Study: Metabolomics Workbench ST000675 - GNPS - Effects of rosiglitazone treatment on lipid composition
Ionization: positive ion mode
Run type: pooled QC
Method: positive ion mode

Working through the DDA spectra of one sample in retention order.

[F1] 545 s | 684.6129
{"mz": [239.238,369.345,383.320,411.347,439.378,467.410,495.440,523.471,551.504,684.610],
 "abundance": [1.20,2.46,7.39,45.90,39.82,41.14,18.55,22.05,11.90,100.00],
 "annotation": ["","","","C25H47O4+","C27H51O4+","C29H55O4+","C31H59O4+","C33H63O4+","C35H67O4+","C41H82NO6+ (precursor)"]}
Assignment: [M+NH4]+ of TG 38:0, C41H78O6 (rule-based lipid annotation). Only the total of carbons and double bonds is known.

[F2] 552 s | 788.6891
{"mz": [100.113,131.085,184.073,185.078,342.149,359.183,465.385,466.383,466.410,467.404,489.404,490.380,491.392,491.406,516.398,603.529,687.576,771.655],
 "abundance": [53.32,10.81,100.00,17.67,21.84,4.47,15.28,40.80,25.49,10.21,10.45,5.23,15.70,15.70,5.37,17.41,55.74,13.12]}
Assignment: No annotation.

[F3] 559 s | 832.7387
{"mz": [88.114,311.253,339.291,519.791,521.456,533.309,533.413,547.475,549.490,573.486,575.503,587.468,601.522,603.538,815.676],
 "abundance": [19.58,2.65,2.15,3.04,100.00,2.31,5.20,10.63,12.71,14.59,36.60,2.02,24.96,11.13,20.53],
 "annotation": ["","","","","C33H61O4+","","","C35H63O4+","C35H65O4+","C37H65O4+","C37H67O4+","","C39H69O4+","C39H71O4+",""]}
Assignment: The ion is C52H98NO6+. Likely class: Glycerolipids.

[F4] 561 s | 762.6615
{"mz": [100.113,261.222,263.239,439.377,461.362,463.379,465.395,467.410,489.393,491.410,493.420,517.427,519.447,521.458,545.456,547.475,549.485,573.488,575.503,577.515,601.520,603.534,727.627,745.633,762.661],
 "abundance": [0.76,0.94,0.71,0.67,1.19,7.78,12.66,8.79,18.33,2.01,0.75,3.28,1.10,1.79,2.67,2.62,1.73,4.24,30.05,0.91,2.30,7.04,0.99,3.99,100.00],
 "annotation": ["","","","","","C29H51O4+","C29H53O4+","C29H55O4+","C31H53O4+","C31H55O4+","","C33H57O4+","","C33H61O4+","C35H61O4+","C35H63O4+","C35H65O4+","C37H65O4+","C37H67O4+","","C39H69O4+","C39H71O4+","","C47H85O6+ (NH3 lost)","C47H88NO6+ (precursor)"]}
Assignment: [M+NH4]+ of TG 44:3, C47H84O6 (rule-based lipid annotation).

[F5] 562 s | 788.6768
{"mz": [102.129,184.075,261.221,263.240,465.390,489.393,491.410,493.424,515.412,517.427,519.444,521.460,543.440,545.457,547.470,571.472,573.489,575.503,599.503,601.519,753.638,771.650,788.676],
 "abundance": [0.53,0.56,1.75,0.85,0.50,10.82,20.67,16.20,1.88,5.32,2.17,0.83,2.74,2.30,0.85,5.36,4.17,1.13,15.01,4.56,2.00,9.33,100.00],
 "annotation": ["","","C18H29O+","","","C31H53O4+","C31H55O4+","C31H57O4+","C33H55O4+","C33H57O4+","C33H59O4+","C33H61O4+","C35H59O4+","C35H61O4+","C35H63O4+","C37H63O4+","C37H65O4+","C37H67O4+","C39H67O4+","C39H69O4+","C49H85O5+ (H2O + NH3 lost)","C49H87O6+ (NH3 lost)","C49H90NO6+ (precursor)"]}
Assignment: Lipid: TG 46:4 (C49H86O6, [M+NH4]+).

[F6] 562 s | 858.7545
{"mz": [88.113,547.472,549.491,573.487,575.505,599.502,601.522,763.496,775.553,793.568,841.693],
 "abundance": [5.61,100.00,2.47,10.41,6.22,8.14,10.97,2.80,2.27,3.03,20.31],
 "annotation": ["C5H14N+","C35H63O4+","","C37H65O4+","C37H67O4+","C39H67O4+","C39H69O4+","","","",""]}
Assignment: [M+NH4]+ of TG 51:4, C54H96O6 (rule-based lipid annotation). Only the total of carbons and double bonds is known.

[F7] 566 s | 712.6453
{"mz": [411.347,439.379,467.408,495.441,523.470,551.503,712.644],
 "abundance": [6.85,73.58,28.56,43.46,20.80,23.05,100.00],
 "annotation": ["C25H47O4+","C27H51O4+","C29H55O4+","C31H59O4+","C33H63O4+","C35H67O4+","C43H86NO6+ (precursor)"]}
Assignment: Level 3: TG 40:0 | C43H82O6 | [M+NH4]+. Sum composition; the individual chains are not resolved.

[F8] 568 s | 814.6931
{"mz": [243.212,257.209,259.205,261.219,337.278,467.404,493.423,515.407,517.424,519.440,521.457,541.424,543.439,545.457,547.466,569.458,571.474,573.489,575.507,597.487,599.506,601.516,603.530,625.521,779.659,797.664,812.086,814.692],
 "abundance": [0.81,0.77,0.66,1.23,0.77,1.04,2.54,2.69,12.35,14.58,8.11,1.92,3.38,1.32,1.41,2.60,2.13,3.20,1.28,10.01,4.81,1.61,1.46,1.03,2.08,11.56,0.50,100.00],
 "annotation": ["C18H27+","","C18H27O+","","","","C31H57O4+","C33H55O4+","C33H57O4+","C33H59O4+","C33H61O4+","C35H57O4+","C35H59O4+","C35H61O4+","","C37H61O4+","C37H63O4+","C37H65O4+","C37H67O4+","C39H65O4+","C39H67O4+","","","C41H69O4+","C51H87O5+ (H2O + NH3 lost)","C51H89O6+ (NH3 lost)","","C51H92NO6+ (precursor)"]}
Assignment: [M+NH4]+ of TG 48:5, C51H88O6 (rule-based lipid annotation).

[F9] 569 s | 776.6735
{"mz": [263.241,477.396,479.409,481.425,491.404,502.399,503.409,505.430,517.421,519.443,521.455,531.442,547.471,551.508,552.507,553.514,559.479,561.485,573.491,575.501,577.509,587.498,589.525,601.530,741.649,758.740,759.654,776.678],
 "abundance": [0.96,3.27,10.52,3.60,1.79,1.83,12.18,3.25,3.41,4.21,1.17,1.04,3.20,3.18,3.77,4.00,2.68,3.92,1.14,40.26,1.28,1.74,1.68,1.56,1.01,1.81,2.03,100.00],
 "annotation": ["","C30H53O4+","C30H55O4+","C30H57O4+","","","C32H55O4+","","","C33H59O4+","","","C35H63O4+","C35H67O4+","","","","C36H65O4+","","C37H67O4+","","","","","","","C48H87O6+ (NH3 lost)","C48H90NO6+ (precursor)"]}
Assignment: Lipid: TG 45:3 (C48H86O6, [M+NH4]+).

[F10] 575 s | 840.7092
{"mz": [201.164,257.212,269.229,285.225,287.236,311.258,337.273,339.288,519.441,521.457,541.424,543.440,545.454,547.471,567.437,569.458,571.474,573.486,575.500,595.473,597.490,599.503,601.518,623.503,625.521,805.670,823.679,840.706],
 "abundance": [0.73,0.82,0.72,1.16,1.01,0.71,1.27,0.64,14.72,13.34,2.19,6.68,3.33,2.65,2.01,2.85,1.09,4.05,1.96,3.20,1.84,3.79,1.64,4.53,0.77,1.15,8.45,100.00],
 "annotation": ["C15H21+","C15H29O3+","C20H29+","","C20H31O+","C19H35O3+","C21H37O3+","C21H39O3+","C33H59O4+","C33H61O4+","C35H57O4+","C35H59O4+","C35H61O4+","C35H63O4+","","C37H61O4+","C37H63O4+","C37H65O4+","","C39H63O4+","C39H65O4+","C39H67O4+","C39H69O4+","C41H67O4+","C41H69O4+","C53H89O5+ (H2O + NH3 lost)","C53H91O6+ (NH3 lost)","C53H94NO6+ (precursor)"]}
Assignment: Level 3: TG 50:6 | C53H90O6 | [M+NH4]+.

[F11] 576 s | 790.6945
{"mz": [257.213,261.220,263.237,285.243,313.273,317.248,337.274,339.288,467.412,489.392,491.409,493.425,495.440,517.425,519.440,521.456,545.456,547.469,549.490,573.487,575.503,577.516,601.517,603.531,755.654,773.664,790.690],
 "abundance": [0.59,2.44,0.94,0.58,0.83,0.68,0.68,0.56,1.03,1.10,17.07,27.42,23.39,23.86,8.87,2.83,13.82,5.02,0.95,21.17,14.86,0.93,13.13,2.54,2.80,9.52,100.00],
 "annotation": ["","C18H29O+","","","","","","","","C31H53O4+","C31H55O4+","C31H57O4+","C31H59O4+","C33H57O4+","C33H59O4+","C33H61O4+","C35H61O4+","C35H63O4+","","C37H65O4+","C37H67O4+","","C39H69O4+","C39H71O4+","C49H87O5+ (H2O + NH3 lost)","C49H89O6+ (NH3 lost)","C49H92NO6+ (precursor)"]}
Assignment: Level 3: TG 46:3 | C49H88O6 | [M+NH4]+.

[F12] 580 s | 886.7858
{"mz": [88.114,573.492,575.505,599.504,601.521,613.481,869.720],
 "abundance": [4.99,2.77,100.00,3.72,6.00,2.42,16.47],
 "annotation": ["","","C37H67O4+","","C39H69O4+","",""]}
Assignment: Level 3: TG 53:4 | C56H100O6 | [M+NH4]+.

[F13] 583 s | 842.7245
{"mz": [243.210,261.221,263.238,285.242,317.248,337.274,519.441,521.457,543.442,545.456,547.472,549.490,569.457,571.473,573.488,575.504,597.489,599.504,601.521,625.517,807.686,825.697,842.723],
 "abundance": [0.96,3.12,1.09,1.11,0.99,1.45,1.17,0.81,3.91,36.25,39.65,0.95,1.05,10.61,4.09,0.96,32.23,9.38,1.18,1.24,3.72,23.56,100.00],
 "annotation": ["","C18H29O+","","","","","","","C35H59O4+","C35H61O4+","C35H63O4+","","","C37H63O4+","C37H65O4+","","C39H65O4+","C39H67O4+","","","C53H91O5+ (H2O + NH3 lost)","C53H93O6+ (NH3 lost)","C53H96NO6+ (precursor)"]}
Assignment: triacylglycerol; TG 50:5; C53H92O6; [M+NH4]+. Only the total of carbons and double bonds is known.

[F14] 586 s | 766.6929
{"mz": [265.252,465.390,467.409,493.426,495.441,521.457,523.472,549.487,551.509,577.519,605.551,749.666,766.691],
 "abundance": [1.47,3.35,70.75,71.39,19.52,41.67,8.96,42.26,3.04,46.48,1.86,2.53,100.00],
 "annotation": ["","","C29H55O4+","C31H57O4+","C31H59O4+","C33H61O4+","C33H63O4+","C35H65O4+","","C37H69O4+","","","C47H92NO6+ (precursor)"]}
Assignment: Lipid: TG 44:1 (C47H88O6, [M+NH4]+).

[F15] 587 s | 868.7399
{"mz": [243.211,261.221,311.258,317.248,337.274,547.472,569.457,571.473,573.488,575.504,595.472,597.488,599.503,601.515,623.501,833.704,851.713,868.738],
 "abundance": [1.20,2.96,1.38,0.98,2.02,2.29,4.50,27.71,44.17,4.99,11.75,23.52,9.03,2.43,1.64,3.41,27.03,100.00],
 "annotation": ["","C18H29O+","","","C21H37O3+","C35H63O4+","C37H61O4+","C37H63O4+","C37H65O4+","C37H67O4+","C39H63O4+","C39H65O4+","C39H67O4+","","","C55H93O5+ (H2O + NH3 lost)","C55H95O6+ (NH3 lost)","C55H98NO6+ (precursor)"]}
Assignment: Level 3: TG 52:6 | C55H94O6 | [M+NH4]+.

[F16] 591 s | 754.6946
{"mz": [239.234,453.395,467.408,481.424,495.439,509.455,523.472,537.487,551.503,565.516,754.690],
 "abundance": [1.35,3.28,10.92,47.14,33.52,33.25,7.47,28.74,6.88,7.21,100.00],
 "annotation": ["","C28H53O4+","C29H55O4+","C30H57O4+","C31H59O4+","C32H61O4+","C33H63O4+","C34H65O4+","C35H67O4+","","C46H92NO6+ (precursor)"]}
Assignment: triacylglycerol; TG 43:0; C46H88O6; [M+NH4]+.

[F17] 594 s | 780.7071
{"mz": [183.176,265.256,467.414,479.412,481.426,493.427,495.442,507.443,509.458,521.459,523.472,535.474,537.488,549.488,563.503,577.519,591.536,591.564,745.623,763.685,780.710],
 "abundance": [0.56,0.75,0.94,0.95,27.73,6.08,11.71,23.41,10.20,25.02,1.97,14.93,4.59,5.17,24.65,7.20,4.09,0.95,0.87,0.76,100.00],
 "annotation": ["","","","","C30H57O4+","C31H57O4+","C31H59O4+","C32H59O4+","C32H61O4+","C33H61O4+","C33H63O4+","C34H63O4+","C34H65O4+","C35H65O4+","C36H67O4+","C37H69O4+","C38H71O4+","","","","C48H94NO6+ (precursor)"]}
Assignment: Lipid: TG 45:1 (C48H90O6, [M+NH4]+). Only the total of carbons and double bonds is known.

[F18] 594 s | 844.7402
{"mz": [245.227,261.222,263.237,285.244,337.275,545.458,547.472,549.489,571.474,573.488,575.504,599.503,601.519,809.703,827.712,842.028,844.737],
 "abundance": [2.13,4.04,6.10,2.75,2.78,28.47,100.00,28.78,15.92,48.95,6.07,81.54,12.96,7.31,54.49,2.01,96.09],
 "annotation": ["","C18H29O+","C18H31O+","","","C35H61O4+","C35H63O4+","C35H65O4+","C37H63O4+","C37H65O4+","C37H67O4+","C39H67O4+","C39H69O4+","C53H93O5+ (H2O + NH3 lost)","C53H95O6+ (NH3 lost)","","C53H98NO6+ (precursor)"]}
Assignment: Level 3: TG 50:4 | C53H94O6 | [M+NH4]+.

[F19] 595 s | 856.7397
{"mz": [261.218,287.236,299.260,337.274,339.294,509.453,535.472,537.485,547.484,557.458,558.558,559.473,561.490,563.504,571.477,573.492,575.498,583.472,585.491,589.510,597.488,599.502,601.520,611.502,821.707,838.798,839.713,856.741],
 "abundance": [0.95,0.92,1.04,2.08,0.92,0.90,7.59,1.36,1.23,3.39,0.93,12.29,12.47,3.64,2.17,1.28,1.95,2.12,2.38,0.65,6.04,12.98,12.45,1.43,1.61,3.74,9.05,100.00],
 "annotation": ["","C20H31O+","C18H35O3+","C21H37O3+","","","C34H63O4+","C34H65O4+","","C36H61O4+","","C36H63O4+","C36H65O4+","C36H67O4+","C37H63O4+","C37H65O4+","","C38H63O4+","C38H65O4+","","C39H65O4+","C39H67O4+","C39H69O4+","C40H67O4+","C54H93O5+ (H2O + NH3 lost)","","C54H95O6+ (NH3 lost)","C54H98NO6+ (precursor)"]}
Assignment: Level 3: TG 51:5 | C54H94O6 | [M+NH4]+.

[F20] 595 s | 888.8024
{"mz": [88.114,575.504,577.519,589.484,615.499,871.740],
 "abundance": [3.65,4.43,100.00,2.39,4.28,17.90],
 "annotation": ["","C37H67O4+","C37H69O4+","","",""]}
Assignment: C56H106NO6+; most likely C56H102O6 as [M+NH4]+. No structure assigned.
